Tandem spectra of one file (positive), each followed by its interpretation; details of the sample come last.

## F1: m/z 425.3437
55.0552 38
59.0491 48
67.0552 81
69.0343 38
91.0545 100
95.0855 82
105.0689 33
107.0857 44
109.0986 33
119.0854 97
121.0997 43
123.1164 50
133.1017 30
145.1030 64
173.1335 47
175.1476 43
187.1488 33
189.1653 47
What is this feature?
Composition C29H45O2+; not identified further. Retention time: 323 s.
Possible structures for C29H44O2 [M+H]+ (probability): C=C(C)C1CCC2(C=O)CCC3(C)C(CCC4C5(C)CCC(=O)C(C)C5CCC43C)C12, p=0.07; CC1CCC2(C=O)CCC3(C)C(=CCC4C5(C)CCC(=O)C(C)(C)C5CCC43C)C2C1, p=0.07; something else, p=0.86
Annotated peaks: m/z 189.1653 C14H21+; m/z 187.1488 C14H19+; m/z 175.1476 C13H19+; m/z 173.1335 C13H17+; m/z 133.1017 C10H13+; m/z 123.1164 C9H15+; m/z 119.0854 C9H11+; m/z 107.0857 C8H11+; m/z 95.0855 C7H11+; m/z 91.0545 C7H7+; m/z 69.0343 C4H5O+; m/z 67.0552 C5H7+; m/z 59.0491 C3H7O+; m/z 55.0552 C4H7+

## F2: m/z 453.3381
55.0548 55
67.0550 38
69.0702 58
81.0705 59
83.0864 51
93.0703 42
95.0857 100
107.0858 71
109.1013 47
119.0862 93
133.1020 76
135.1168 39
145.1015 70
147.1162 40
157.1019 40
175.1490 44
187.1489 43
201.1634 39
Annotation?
Composition C30H45O3+; not identified further. Retention time: 373 s.
Annotated peaks: m/z 201.1634 C15H21+; m/z 187.1489 C14H19+; m/z 175.1490 C13H19+; m/z 157.1019 C12H13+; m/z 147.1162 C11H15+; m/z 145.1015 C11H13+; m/z 135.1168 C10H15+; m/z 133.1020 C10H13+; m/z 119.0862 C9H11+; m/z 109.1013 C8H13+; m/z 107.0858 C8H11+; m/z 95.0857 C7H11+; m/z 93.0703 C7H9+; m/z 83.0864 C6H11+; m/z 81.0705 C6H9+; m/z 69.0702 C5H9+; m/z 67.0550 C5H7+; m/z 55.0548 C4H7+

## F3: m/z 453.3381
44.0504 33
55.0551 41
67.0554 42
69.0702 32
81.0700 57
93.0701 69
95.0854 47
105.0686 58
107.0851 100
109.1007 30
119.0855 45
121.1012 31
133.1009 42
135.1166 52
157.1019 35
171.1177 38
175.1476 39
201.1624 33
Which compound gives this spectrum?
Composition C30H45O3+; not identified further. Retention time: 374 s.
Annotated peaks: m/z 175.1476 C13H19+; m/z 171.1177 C13H15+; m/z 157.1019 C12H13+; m/z 135.1166 C10H15+; m/z 133.1009 C10H13+; m/z 121.1012 C9H13+; m/z 119.0855 C9H11+; m/z 109.1007 C8H13+; m/z 107.0851 C8H11+; m/z 95.0854 C7H11+; m/z 93.0701 C7H9+; m/z 81.0700 C6H9+; m/z 69.0702 C5H9+; m/z 67.0554 C5H7+; m/z 55.0551 C4H7+

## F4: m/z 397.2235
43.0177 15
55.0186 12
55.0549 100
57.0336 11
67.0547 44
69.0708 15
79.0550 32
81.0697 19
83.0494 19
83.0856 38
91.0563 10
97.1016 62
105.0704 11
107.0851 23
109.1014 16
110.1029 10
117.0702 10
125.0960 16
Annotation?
Ion formula probably C21H33O7+. Retention time: 321 s.
Annotated peaks: m/z 125.0960 C8H13O+; m/z 117.0702 C9H9+; m/z 109.1014 C8H13+; m/z 107.0851 C8H11+; m/z 105.0704 C8H9+; m/z 97.1016 C7H13+; m/z 83.0856 C6H11+; m/z 83.0494 C5H7O+; m/z 81.0697 C6H9+; m/z 79.0550 C6H7+; m/z 69.0708 C5H9+; m/z 67.0547 C5H7+; m/z 57.0336 C3H5O+; m/z 55.0549 C4H7+; m/z 55.0186 C3H3O+; m/z 43.0177 C2H3O+

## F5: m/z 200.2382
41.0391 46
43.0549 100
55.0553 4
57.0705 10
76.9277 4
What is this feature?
Composition C13H30N+; not identified further. Class: Organonitrogen compounds. Retention time: 299 s.
Annotated peaks: m/z 57.0705 C4H9+; m/z 55.0553 C4H7+; m/z 43.0549 C3H7+; m/z 41.0391 C3H5+

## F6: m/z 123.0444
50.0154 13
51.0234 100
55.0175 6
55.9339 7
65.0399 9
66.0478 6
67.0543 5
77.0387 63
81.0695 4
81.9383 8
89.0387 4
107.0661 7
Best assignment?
Composition C7H7O2+; not identified further. Retention time: 162 s.
Annotated peaks: m/z 77.0387 C6H5+ loss of CH2O2; m/z 67.0543 C5H7+ loss of C2O2; m/z 55.0175 C3H3O+ loss of C4H4O; m/z 51.0234 C4H3+ loss of C3H4O2; m/z 50.0154 C4H2+•

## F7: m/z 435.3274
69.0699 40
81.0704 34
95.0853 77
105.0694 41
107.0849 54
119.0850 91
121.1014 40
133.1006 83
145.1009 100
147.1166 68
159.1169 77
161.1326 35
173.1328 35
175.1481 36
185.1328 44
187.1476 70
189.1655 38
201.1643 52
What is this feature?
Composition C30H43O2+; not identified further. Retention time: 319 s.
Annotated peaks: m/z 201.1643 C15H21+; m/z 187.1476 C14H19+; m/z 185.1328 C14H17+; m/z 175.1481 C13H19+; m/z 173.1328 C13H17+; m/z 161.1326 C12H17+; m/z 159.1169 C12H15+; m/z 147.1166 C11H15+; m/z 145.1009 C11H13+; m/z 133.1006 C10H13+; m/z 121.1014 C9H13+; m/z 119.0850 C9H11+; m/z 107.0849 C8H11+; m/z 105.0694 C8H9+; m/z 95.0853 C7H11+; m/z 81.0704 C6H9+; m/z 69.0699 C5H9+

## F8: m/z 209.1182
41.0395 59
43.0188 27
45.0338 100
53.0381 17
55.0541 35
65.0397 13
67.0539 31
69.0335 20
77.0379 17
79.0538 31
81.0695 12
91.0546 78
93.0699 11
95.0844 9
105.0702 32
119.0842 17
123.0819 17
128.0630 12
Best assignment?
C12H17O3+; most likely C12H16O3 as [M+H]+. No structure assigned. Retention time: 187 s.
Annotated peaks: m/z 128.0630 C10H8+•; m/z 105.0702 C8H9+; m/z 93.0699 C7H9+; m/z 91.0546 C7H7+; m/z 81.0695 C6H9+; m/z 79.0538 C6H7+; m/z 77.0379 C6H5+; m/z 69.0335 C4H5O+; m/z 67.0539 C5H7+; m/z 65.0397 C5H5+; m/z 55.0541 C4H7+; m/z 53.0381 C4H5+; m/z 45.0338 C2H5O+; m/z 43.0188 C2H3O+; m/z 41.0395 C3H5+

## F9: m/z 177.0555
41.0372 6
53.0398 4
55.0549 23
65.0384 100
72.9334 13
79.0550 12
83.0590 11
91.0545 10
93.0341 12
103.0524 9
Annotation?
Composition C10H9O3+; not identified further. Retention time: 298 s.
Annotated peaks: m/z 93.0341 C6H5O+ loss of C4H4O2; m/z 91.0545 C7H7+ loss of C3H2O3; m/z 79.0550 C6H7+ loss of C4H2O3; m/z 65.0384 C5H5+

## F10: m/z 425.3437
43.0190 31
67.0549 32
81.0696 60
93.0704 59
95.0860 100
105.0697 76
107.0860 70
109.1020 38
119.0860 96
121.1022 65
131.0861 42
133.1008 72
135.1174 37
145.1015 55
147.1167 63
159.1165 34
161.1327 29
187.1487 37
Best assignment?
Composition C29H45O2+; not identified further. Retention time: 320 s.
Annotated peaks: m/z 187.1487 C14H19+; m/z 161.1327 C12H17+; m/z 159.1165 C12H15+; m/z 147.1167 C11H15+; m/z 145.1015 C11H13+; m/z 135.1174 C10H15+; m/z 133.1008 C10H13+; m/z 131.0861 C10H11+; m/z 121.1022 C9H13+; m/z 119.0860 C9H11+; m/z 109.1020 C8H13+; m/z 107.0860 C8H11+; m/z 105.0697 C8H9+; m/z 95.0860 C7H11+; m/z 93.0704 C7H9+; m/z 81.0696 C6H9+; m/z 67.0549 C5H7+

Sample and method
Method: positive ESI, C18, iterative data-dependent MS/MS, collision energy 40 eV
Run type: pooled QC
Study: Apple Fruit Methanolic Extraction of Metabolites - Data Dependent LC-MSMS
Accession: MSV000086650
